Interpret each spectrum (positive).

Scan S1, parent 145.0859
strong (>30%): 81.0701 [C6H9+ (CH2O2 + H2O lost)] 85.0286 [C4H5O2+ (C3H8O lost)] 100.1121 122.0193 127.0754 [C7H11O2+ (H2O lost)]
medium (5-30%): 79.0545 [C6H7+ (CH6O3 lost)] 84.9599 85.0650 [C5H9O+ (C2H4O2 lost)] 99.0805 [C6H11O+ (CH2O2 lost)] 102.9704 109.0649 [C7H9O+ (2 H2O lost)] 121.9662
weak (<5%): 55.0548 56.9653 57.0340 62.9295 67.0546 [C5H7+ (C2H6O3 lost)] 69.0703 71.0495 [C4H7O+ (C3H6O2 lost)] 81.0337 83.0493 83.0857 [C6H11+ (CH2O3 lost)] 97.0077 97.0648 103.9557 120.9810 128.0788
What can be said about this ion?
C7H13O3+; most likely C7H12O3 as [M+H]+. No structure assigned. Estimated probability 0.92. RT = 0.7 min

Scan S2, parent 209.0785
strong (>30%): 109.0649 [C7H9O+ (C2H5NaO3 lost)] 151.0757 [C9H11O2+ (H3NaO2 lost)] 155.1068 209.0789 [precursor]
medium (5-30%): 55.0184 [C3H3O+ (C6H11NaO3 lost)] 56.9654 71.0496 [C4H7O+ (C5H7NaO3 lost)] 81.0702 [C6H9+ (C3H5NaO4 lost)] 84.9599 93.0700 [C7H9+ (C2H5NaO4 lost)] 95.0493 [C6H7O+ (C3H7NaO3 lost)] 95.0856 [C7H11+ (C2H3NaO4 lost)] 99.0442 [C5H7O2+ (C4H7NaO2 lost)] 99.0804 [C6H11O+ (C3H3NaO3 lost)] 107.0857 [C8H11+ (CH3NaO4 lost)] 109.1016 111.0805 [C7H11O+ (C2H3NaO3 lost)] 119.0857 121.0649 [C8H9O+ (CH5NaO3 lost)] 121.1013 123.0805 131.0859 133.1013 135.0805 143.9971 145.1016 149.0603 [C9H9O2+ (H5NaO2 lost)] 149.0964 151.1120 156.1104 161.0490 163.1122 167.1072 187.0280 191.1063 205.0388
Identity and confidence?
The ion is C9H14NaO4+. This ion alone may not settle the call. Estimated probability 0.94. RT = 1.0 min

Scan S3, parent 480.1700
strong (>30%): 71.0495 [C4H7O+] 85.0286 [C4H5O2+] 129.0547 [C6H9O3+]
medium (5-30%): 57.0341 [C3H5O+] 75.0443 [C3H7O2+] 83.0493 [C5H7O+] 127.0391 [C6H7O3+] 147.0655 [C6H11O4+] 151.0753 [C9H11O2+] 155.0340 [C7H7O4+] 164.0916 [C6H14NO4+]
weak (<5%): 97.0283 111.0440 145.0499 146.0808 447.3477
What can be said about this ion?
C19H30NO13+; most likely C19H26O13 as [M+NH4]+. No structure assigned. Class: Organooxygen compounds. Estimated probability 1.00. RT = 1.2 min

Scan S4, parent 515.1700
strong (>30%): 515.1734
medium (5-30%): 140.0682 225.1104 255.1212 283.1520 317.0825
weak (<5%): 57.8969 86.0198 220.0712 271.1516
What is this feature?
Unassigned. RT = 1.4 min

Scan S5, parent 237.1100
strong (>30%): 237.1100 [precursor]
medium (5-30%): 81.0702 [C6H9+ (C5H9NaO4 lost)] 95.0493 [C6H7O+ (C5H11NaO3 lost)] 99.0442 [C5H7O2+ (C6H11NaO2 lost)] 109.0647 [C7H9O+ (C4H9NaO3 lost)] 151.0397 191.1064 219.1008
weak (<5%): 56.9653 69.0702 [C5H9+ (C6H9NaO4 lost)] 71.0495 [C4H7O+ (C7H11NaO3 lost)] 93.0699 [C7H9+ (C4H9NaO4 lost)] 95.0854 [C7H11+ (C4H7NaO4 lost)] 97.0648 [C6H9O+ (C5H9NaO3 lost)] 101.0595 [C5H9O2+ (C6H9NaO2 lost)] 105.0701 [C8H9+ (C3H9NaO4 lost)] 107.0854 [C8H11+ (C3H7NaO4 lost)] 109.1012 [C8H13+ (C3H5NaO4 lost)] 121.0648 [C8H9O+ (C3H9NaO3 lost)] 121.1013 123.0803 125.0594 [C7H9O2+ (C4H9NaO2 lost)] 125.0962 135.0801 137.0596 [C8H9O2+ (C3H9NaO2 lost)] 149.0961 155.1067 [C9H15O2+ (C2H3NaO2 lost)] 159.0806 [C11H11O+ (H7NaO3 lost)] 161.0963 [C11H13O+ (H5NaO3 lost)] 177.0910 [C11H13O2+ (H5NaO2 lost)] 191.0696 197.0488 201.0924 215.0590 219.0646 219.1380
What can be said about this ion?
The ion is C11H18NaO4+. This ion alone may not settle the call. Estimated probability 0.98. RT = 1.5 min

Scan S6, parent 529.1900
strong (>30%): 529.1897 [precursor]
medium (5-30%): 137.0598 [C8H9O2+] 167.0704 [C9H11O3+] 234.0861 [C11H15NaO4+•] 317.0841 [C11H18NaO9+]
weak (<5%): 127.0374 169.0480 [C6H10NaO4+] 185.0422 185.0814 [C9H13O4+] 201.0442 215.0525 219.0644 229.0694 235.0938 [C11H16NaO4+] 241.1410 [C11H22NaO4+] 251.1276 267.1219 268.1242 269.1357 283.1512 [C13H24NaO5+] 285.1668 303.1224 311.1463 [C14H24NaO6+] 315.1231 369.1165 383.0959 [C15H20NaO10+ (C7H14O3 lost)] 397.1469 [C17H26NaO9+ (C5H8O4 lost)] 447.3481 465.1967 498.1744 499.1820 [C21H32NaO12+ (CH2O lost)]
Best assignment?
C22H34NaO13+; most likely C22H34O13 as [M+Na]+. No structure assigned. Class: Organooxygen compounds. Estimated probability 0.97. RT = 1.7 min

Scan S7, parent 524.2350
strong (>30%): 167.0705 [C9H11O3+] 213.1124 [C11H17O4+]
medium (5-30%): 73.0288 [C3H5O2+] 85.0286 [C4H5O2+] 97.0285 [C5H5O2+] 107.0492 [C7H7O+] 115.0391 [C5H7O3+] 133.0497 [C5H9O4+] 163.0755 [C10H11O2+] 181.0498 [C9H9O4+] 185.0810 [C9H13O4+] 195.1017 [C11H15O3+]
weak (<5%): 57.0341 69.0339 127.0392 [C6H7O3+] 135.0804 145.0495 181.0855 214.1155 447.3462
Identity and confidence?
C22H38NO13+; most likely C22H34O13 as [M+NH4]+. No structure assigned. Class: Organooxygen compounds. Estimated probability 0.99. RT = 1.7 min.
Possible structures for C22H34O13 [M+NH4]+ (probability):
  COc1cc(CCCO)cc(OC)c1OC1OC(COC2OCC(O)C(O)C2O)C(O)C(O)C1O (in silico): 0.14
  none of these: 0.86

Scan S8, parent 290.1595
strong (>30%): 99.0442 [C5H7O2+ (C8H17NO4 lost)] 123.0443 [C7H7O2+ (C6H17NO4 lost)] 139.0392 [C7H7O3+ (C6H17NO3 lost)] 195.1017 [C11H15O3+ (C2H9NO3 lost)] 237.1124 [C13H17O4+ (2 H2O + NH3 lost)] 255.1226 [C13H19O5+ (H2O + NH3 lost)]
medium (5-30%): 83.0494 [C5H7O+] 93.0702 [C7H9+ (C6H15NO6 lost)] 95.0492 [C6H7O+ (C7H17NO5 lost)] 95.0857 [C7H11+ (C6H13NO6 lost)] 97.0649 [C6H9O+ (C7H15NO5 lost)] 101.0597 [C5H9O2+ (C8H15NO4 lost)] 107.0855 [C8H11+ (C5H13NO6 lost)] 109.0649 [C7H9O+ (C6H15NO5 lost)] 109.1014 [C8H13+ (C5H11NO6 lost)] 111.0807 [C7H11O+ (C6H13NO5 lost)] 123.0805 125.0599 [C7H9O2+ (C6H15NO4 lost)] 127.0753 [C7H11O2+ (C6H13NO4 lost)] 129.0545 [C6H9O3+ (C7H15NO3 lost)] 133.1016 135.0807 147.0440 [C9H7O2+ (C4H17NO4 lost)] 149.0958 151.0756 [C9H11O2+ (C4H13NO4 lost)] 153.0914 158.1181 [C8H16NO2+ (C5H8O4 lost)] 165.0553 165.0920 [C10H13O2+ (C3H11NO4 lost)] 167.0704 167.1071 [C10H15O2+ (C3H9NO4 lost)] 177.0915 [C11H13O2+ (C2H11NO4 lost)] 191.1070 [C12H15O2+ (CH9NO4 lost)] 209.1169 [C12H17O3+ (CH7NO3 lost)] 219.1016 [C13H15O3+ (H9NO3 lost)] 227.1275 [C12H19O4+ (CH5NO2 lost)]
Best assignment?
The ion is C13H24NO6+. Estimated probability 1.00. RT = 1.9 min

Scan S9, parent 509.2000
strong (>30%): 211.0756 [C14H11O2+] 251.1258 311.1273 [C19H19O4+ (C6H14O7 lost)]
medium (5-30%): 85.0286 [C4H5O2+] 137.0600 [C8H9O2+] 225.0916 [C15H13O2+] 251.1057 [C17H15O2+] 253.0860 [C16H13O3+] 257.0967 [C19H13O+] 267.1235 [C14H19O5+] 269.1152 275.1067 [C19H15O2+] 281.1361 293.1170 323.1468
weak (<5%): 127.0390 167.0701 199.0755 212.0793 235.0761 247.1117 249.0904 265.1230 274.0771 312.1292 347.1492
Best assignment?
C25H33O11+; most likely C25H32O11 as [M+H]+. No structure assigned. Estimated probability 0.92. RT = 1.9 min

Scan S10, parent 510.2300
strong (>30%): 237.0912 [C16H13O2+] 277.1221 [C19H17O2+] 295.1325 313.1431 [C19H21O4+ (C6H15NO6 lost)]
medium (5-30%): 167.0705 [C9H11O3+] 211.0755 [C14H11O2+] 225.0912 [C15H13O2+] 231.1170 [C18H15+] 235.0749 [C16H11O2+] 249.0909 [C17H13O2+] 249.1275 [C18H17O+] 251.1059 [C17H15O2+] 253.0859 [C16H13O3+] 253.1223 [C17H17O2+] 259.1116 [C19H15O+] 267.1587 [C15H23O4+] 278.1256
weak (<5%): 85.0286 [C4H5O2+] 107.0489 199.0758 213.0908 221.0972 [C16H13O+] 223.0757 223.1114 233.0959 235.1112 236.0825 238.0948 239.1064 248.0837 262.0987 265.1041 296.1357 314.1459 447.3481
Best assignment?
C25H36NO10+; most likely C25H32O10 as [M+NH4]+. No structure assigned. Estimated probability 0.98. RT = 2.2 min

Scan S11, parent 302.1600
strong (>30%): 249.1122 [C14H17O4+ (2 H2O + NH3 lost)] 267.1226 [C14H19O5+ (H2O + NH3 lost)]
medium (5-30%): 71.0495 [C4H7O+] 81.0702 [C6H9+] 93.0701 [C7H9+] 95.0492 [C6H7O+] 95.0857 [C7H11+] 97.0649 [C6H9O+] 99.0442 [C5H7O2+] 101.0599 [C5H9O2+] 107.0858 [C8H11+ (C6H13NO6 lost)] 109.0649 [C7H9O+ (C7H15NO5 lost)] 111.0805 [C7H11O+ (C7H13NO5 lost)] 123.0805 125.0598 [C7H9O2+ (C7H15NO4 lost)] 127.0753 [C7H11O2+ (C7H13NO4 lost)] 137.0597 [C8H9O2+ (C6H15NO4 lost)] 139.0753 [C8H11O2+ (C6H13NO4 lost)] 141.0910 [C8H13O2+ (C6H11NO4 lost)] 149.0961 151.0756 [C9H11O2+ (C5H13NO4 lost)] 161.0961 [C11H13O+ (C3H11NO5 lost)] 163.1120 [C11H15O+ (C3H9NO5 lost)] 165.0912 [C10H13O2+ (C4H11NO4 lost)] 167.1069 [C10H15O2+ (C4H9NO4 lost)] 179.1070 [C11H15O2+ (C3H9NO4 lost)] 203.1066 [C13H15O2+ (CH9NO4 lost)] 207.1018 [C12H15O3+ (C2H9NO3 lost)] 221.1175 [C13H17O3+ (CH7NO3 lost)] 225.1127 [C12H17O4+ (C2H7NO2 lost)] 231.1019 [C14H15O3+ (H9NO3 lost)] 239.1274 [C13H19O4+ (CH5NO2 lost)] 249.1490 268.1260 285.1327 [C14H21O6+ (NH3 lost)]
weak (<5%): 125.0960
Identity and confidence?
C14H24NO6+; most likely C14H20O6 as [M+NH4]+. No structure assigned. Estimated probability 0.99. RT = 2.2 min

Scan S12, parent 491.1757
strong (>30%): 85.0286 [C4H5O2+] 103.0391 [C4H7O3+] 127.0390 [C6H7O3+] 145.0496 [C6H9O4+] 185.0810 [C9H13O4+]
medium (5-30%): 97.0285 [C5H5O2+] 99.0442 [C5H7O2+] 109.0285 [C6H5O2+] 153.0548 [C8H9O3+] 154.0626 163.0603 [C6H11O5+] 167.0703 [C9H11O3+] 169.0497 [C8H9O4+] 209.0811 [C11H13O4+] 227.0917 [C11H15O5+] 251.0911 [C13H15O5+] 275.0912 293.1010 [C15H17O6+ (C6H14O7 lost)]
weak (<5%): 69.0339 73.0287 125.0598 [C7H9O2+] 170.0574 178.0624 181.0498 [C9H9O4+] 181.0859 186.0846 187.0601 [C8H11O5+] 195.0653 197.0809 221.0814 [C12H13O4+] 223.0965 236.0681 247.0788 247.0970 311.1091 447.3466
Best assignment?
C21H31O13+; most likely C21H30O13 as [M+H]+. No structure assigned. Class: Saccharolipids. Estimated probability 1.00. RT = 2.4 min.
Possible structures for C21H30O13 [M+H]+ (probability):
  COc1cc(OC2OC(COC(=O)CC(C)(O)CC(=O)O)C(O)C(O)C2O)cc(OC)c1OC (in silico): 0.21
  none of these: 0.79

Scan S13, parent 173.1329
strong (>30%): 67.0547 [C5H7+ (C8H10 lost)] 109.1013 [C8H13+ (C5H4 lost)] 128.1435 131.0856 [C10H11+ (C3H6 lost)] 173.1325 [precursor]
medium (5-30%): 55.0548 [C4H7+ (C9H10 lost)] 56.9654 59.0497 69.0703 [C5H9+ (C8H8 lost)] 71.0496 81.0701 [C6H9+ (C7H8 lost)] 83.0857 [C6H11+ (C7H6 lost)] 91.0543 [C7H7+ (C6H10 lost)] 93.0700 [C7H9+ (C6H8 lost)] 95.0857 [C7H11+ (C6H6 lost)] 119.0856 [C9H11+ (C4H6 lost)] 122.0193 130.0465 132.0036 137.0960 142.0646 145.1014 [C11H13+ (C2H4 lost)] 150.0144 151.0700 155.1069 158.1092 [C12H14+•]
weak (<5%): 85.0650 97.0650 99.0034 105.0700 [C8H9+ (C5H8 lost)] 110.0308 110.1046 111.0805 113.0597 113.0961 127.0753
What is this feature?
The ion is C13H17+. Estimated probability 0.97. RT = 2.5 min

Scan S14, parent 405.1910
strong (>30%): 167.0704 [C9H11O3+]
medium (5-30%): 107.0492 [C7H7O+] 131.0492 [C9H7O+] 161.0599 [C10H9O2+] 163.0755 [C10H11O2+] 181.0860 [C10H13O3+] 193.0860 [C11H13O3+]
weak (<5%): 105.0699 133.0648 137.0598 147.0440 151.0755 [C9H11O2+] 168.0737 177.0911 179.0703 187.0755 219.1017 323.1277 355.1544 405.1898 [precursor]
Annotation?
The ion is C22H29O7+. Estimated probability 1.00. RT = 2.6 min

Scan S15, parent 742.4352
strong (>30%): 70.0655 [C4H8N+] 183.1492 [C10H19N2O+] 211.1442 [C11H19N2O2+] 310.2118 [C16H28N3O3+]
medium (5-30%): 72.0811 [C4H10N+] 86.0965 [C5H12N+] 185.1649 [C10H21N2O+] 187.1077 [C8H15N2O3+] 213.1597 [C11H21N2O2+] 215.1028 [C9H15N2O4+] 282.2173 [C15H28N3O2+] 312.1548 [C14H22N3O5+] 423.2965 425.2397 524.3079 528.3395
weak (<5%): 184.1528 212.1475 228.1705 311.2149 379.2339 395.3021 397.2446 496.3126
Annotation?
C34H60N7O11+; most likely C34H59N7O11 as [M+H]+. No structure assigned. Class: Carboxylic acids and derivatives. Estimated probability 1.00. RT = 2.7 min

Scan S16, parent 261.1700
strong (>30%): 71.0495 [C4H7O+ (C9H18O4 lost)] 73.0651 [C4H9O+ (C9H16O4 lost)] 93.0700 [C7H9+ (C6H16O5 lost)] 97.0649 [C6H9O+ (C7H16O4 lost)] 99.0805 [C6H11O+ (C7H14O4 lost)] 149.0963 165.1276 [C11H17O+ (C2H8O4 lost)] 175.0279 183.1381 [C11H19O2+ (C2H6O3 lost)]
medium (5-30%): 81.0701 [C6H9+ (C7H16O5 lost)] 85.0649 [C5H9O+ (C8H16O4 lost)] 95.0856 [C7H11+ (C6H14O5 lost)] 105.0700 [C8H9+ (C5H16O5 lost)] 107.0856 [C8H11+ (C5H14O5 lost)] 109.0649 [C7H9O+ (C6H16O4 lost)] 109.1012 [C8H13+ (C5H12O5 lost)] 111.0805 [C7H11O+ (C6H14O4 lost)] 119.0856 [C9H11+ (C4H14O5 lost)] 121.1012 123.0805 133.1013 135.0806 137.0962 [C9H13O+ (C4H12O4 lost)] 137.1325 [C10H17+ (C3H8O5 lost)] 147.1170 [C11H15+ (C2H10O5 lost)] 155.1067 [C9H15O2+ (C4H10O3 lost)] 157.0172 161.0963 [C11H13O+ (C2H12O4 lost)] 163.1119 [C11H15O+ (C2H10O4 lost)] 179.1069 [C11H15O2+ (C2H10O3 lost)] 193.0384 197.1172 [C11H17O3+ (C2H8O2 lost)] 198.0439 207.1384 [C13H19O2+ (3 H2O lost)] 225.1482 [C13H21O3+ (2 H2O lost)] 243.1580 [C13H23O4+ (H2O lost)]
What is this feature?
C13H25O5+; most likely C13H24O5 as [M+H]+. No structure assigned. Estimated probability 0.93. RT = 2.7 min

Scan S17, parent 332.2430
strong (>30%): 71.0495 [C4H7O+] 81.0701 [C6H9+] 93.0701 [C7H9+] 95.0857 [C7H11+] 99.0442 [C5H7O2+] 107.0856 [C8H11+] 109.0649 [C7H9O+] 119.0858 [C9H11+] 123.0806 125.0599 [C7H9O2+] 125.0962 127.0755 [C7H11O2+] 133.1012 143.1069 [C8H15O2+ (C9H19NO3 lost)] 157.1014 [C12H13+ (C5H21NO5 lost)] 175.1120 [C12H15O+ (C5H19NO4 lost)] 193.1224 237.1124 243.1742 [C17H23O+ (H11NO4 lost)] 261.1849 [C17H25O2+ (H9NO3 lost)] 279.1593 279.1955 [C17H27O3+ (2 H2O + NH3 lost)] 297.2058 [C17H29O4+ (H2O + NH3 lost)]
medium (5-30%): 85.0649 [C5H9O+] 95.0492 [C6H7O+] 109.1013 [C8H13+] 111.0805 [C7H11O+] 121.1012 145.1014 [C11H13+ (C6H21NO5 lost)] 147.1171 [C11H15+ (C6H19NO5 lost)] 153.0913 159.1170 [C12H15+ (C5H19NO5 lost)] 173.1328 [C13H17+ (C4H17NO5 lost)] 191.1067 201.1638 [C15H21+ (C2H13NO5 lost)] 297.1695
Best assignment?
C17H34NO5+; most likely C17H30O5 as [M+NH4]+. No structure assigned. Estimated probability 0.97. RT = 2.9 min

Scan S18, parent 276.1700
strong (>30%): 95.0604 [C5H7N2+ (C10H15NO2 lost)] 232.1810 [C14H22N3+ (CO2 lost)]
medium (5-30%): 94.0652 [C6H8N+ (C9H14N2O2 lost)] 121.1011 138.1278 [C9H16N+ (C6H6N2O2 lost)] 139.1118 [C9H15O+ (C6H7N3O lost)] 149.0962 150.1278 [C10H16N+ (C5H6N2O2 lost)] 162.1027 [C9H12N3+ (C6H10O2 lost)] 188.1434 [C13H18N+ (C2H4N2O2 lost)] 241.1434 276.1703 [precursor]
weak (<5%): 68.0499 69.0702 81.0701 93.0700 [C7H9+ (C8H13N3O2 lost)] 95.0855 99.0441 107.0856 109.1013 119.0856 123.0805 125.0598 125.0963 133.1012 135.0805 135.1168 137.0962 147.1169 203.1276 233.1843 259.1530
What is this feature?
The ion is C15H22N3O2+. Estimated probability 0.95. RT = 3.0 min.
Possible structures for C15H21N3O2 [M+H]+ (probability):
  CCCCCc1cccn1C(Cc1cnc[nH]1)C(=O)O (in silico): 0.12
  none of these: 0.88

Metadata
Sample origin: Homo sapiens
Instrument: Q Exactive
Preparation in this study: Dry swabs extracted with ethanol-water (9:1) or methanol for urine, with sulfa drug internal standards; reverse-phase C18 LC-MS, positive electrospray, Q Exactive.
Sample: material: oral cavity; method: C18 positive ESI, Q Exactive; extract: ethanol-water (9:1); clinical group: healthy
Data set: Amerindians UrbanizationGradient
